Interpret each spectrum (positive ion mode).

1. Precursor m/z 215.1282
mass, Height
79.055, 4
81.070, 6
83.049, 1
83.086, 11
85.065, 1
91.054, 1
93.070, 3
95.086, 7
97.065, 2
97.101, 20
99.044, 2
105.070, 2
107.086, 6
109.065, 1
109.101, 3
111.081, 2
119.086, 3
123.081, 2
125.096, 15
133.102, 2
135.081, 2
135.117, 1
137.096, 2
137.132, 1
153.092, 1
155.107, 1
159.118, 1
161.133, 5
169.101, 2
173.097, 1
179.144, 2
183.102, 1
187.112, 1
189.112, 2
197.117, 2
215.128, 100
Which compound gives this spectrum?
Peaks explained: 125.096 C8H13O+, 107.086 C8H11+, 97.101 C7H13+, 95.086 C7H11+, 83.086 C6H11+, 81.070 C6H9+. Composition C11H19O4+; not identified further. tR 7.1 min.

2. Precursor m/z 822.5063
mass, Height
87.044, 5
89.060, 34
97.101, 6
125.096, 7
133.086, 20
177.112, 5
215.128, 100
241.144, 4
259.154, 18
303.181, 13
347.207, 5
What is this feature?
Likely formula C37H72O18 ([M+NH4]+, ion C37H76NO18+). tR 7.1 min.
Chance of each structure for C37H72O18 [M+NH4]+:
O=C(O)CCCCCCCC(=O)OCCOCCOCCOCCOCCOCCOCCOCCOCCOCCOCCOCCOCCOCCO (in silico): 17%
something else: 83%

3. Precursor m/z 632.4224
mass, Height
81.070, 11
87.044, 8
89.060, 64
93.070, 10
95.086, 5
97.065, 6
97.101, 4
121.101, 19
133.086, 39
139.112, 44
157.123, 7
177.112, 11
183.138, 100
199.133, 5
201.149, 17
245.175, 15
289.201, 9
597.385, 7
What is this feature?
Likely formula C29H58O13 ([M+NH4]+, ion C29H62NO13+). tR 7.1 min.

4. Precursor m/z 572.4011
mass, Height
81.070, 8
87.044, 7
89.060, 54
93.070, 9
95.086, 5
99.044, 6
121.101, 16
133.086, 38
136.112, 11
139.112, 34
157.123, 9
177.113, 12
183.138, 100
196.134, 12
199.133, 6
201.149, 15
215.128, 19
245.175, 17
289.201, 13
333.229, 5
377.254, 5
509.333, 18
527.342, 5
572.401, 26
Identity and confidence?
Likely formula C27H54O11 ([M+NH4]+, ion C27H58NO11+). tR 7.0 min.

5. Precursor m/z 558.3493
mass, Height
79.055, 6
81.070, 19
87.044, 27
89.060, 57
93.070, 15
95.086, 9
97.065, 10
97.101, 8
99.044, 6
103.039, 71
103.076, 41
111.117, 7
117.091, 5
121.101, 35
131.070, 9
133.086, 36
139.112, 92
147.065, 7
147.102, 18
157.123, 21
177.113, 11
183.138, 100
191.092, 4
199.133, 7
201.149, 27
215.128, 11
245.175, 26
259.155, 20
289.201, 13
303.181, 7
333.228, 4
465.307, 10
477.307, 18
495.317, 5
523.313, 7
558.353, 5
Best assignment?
Likely formula C25H48O12 ([M+NH4]+, ion C25H52NO12+). tR 7.1 min.

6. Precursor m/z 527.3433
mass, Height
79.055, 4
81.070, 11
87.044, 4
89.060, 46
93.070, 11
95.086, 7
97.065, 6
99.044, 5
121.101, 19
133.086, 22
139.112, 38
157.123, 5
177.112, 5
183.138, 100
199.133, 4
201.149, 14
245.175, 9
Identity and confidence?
Main product ions: 183.138 C11H19O2+, 139.112 C9H15O+, 89.060 C4H9O2+. Likely formula C25H50O11 ([M+H]+, ion C25H51O11+). tR 7.0 min.

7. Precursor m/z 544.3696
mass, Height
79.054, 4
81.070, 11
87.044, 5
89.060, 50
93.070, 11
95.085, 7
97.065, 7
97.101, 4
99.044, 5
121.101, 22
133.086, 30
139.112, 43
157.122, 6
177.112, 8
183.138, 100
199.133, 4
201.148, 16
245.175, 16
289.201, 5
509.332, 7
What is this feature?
Likely formula C25H50O11 ([M+NH4]+, ion C25H54NO11+). tR 7.0 min.

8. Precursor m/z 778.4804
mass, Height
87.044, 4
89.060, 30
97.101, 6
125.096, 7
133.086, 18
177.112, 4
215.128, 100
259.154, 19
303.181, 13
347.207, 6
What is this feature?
Likely formula C35H68O17 ([M+NH4]+, ion C35H72NO17+). tR 7.0 min.
Chance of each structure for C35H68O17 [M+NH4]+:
O=C(O)CCCCCCCC(=O)OCCOCCOCCOCCOCCOCCOCCOCCOCCOCCOCCOCCOCCO (in silico): 22%
something else: 78%

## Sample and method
Source given for the study: environmental samples
Acquired on: Q Exactive
Preparation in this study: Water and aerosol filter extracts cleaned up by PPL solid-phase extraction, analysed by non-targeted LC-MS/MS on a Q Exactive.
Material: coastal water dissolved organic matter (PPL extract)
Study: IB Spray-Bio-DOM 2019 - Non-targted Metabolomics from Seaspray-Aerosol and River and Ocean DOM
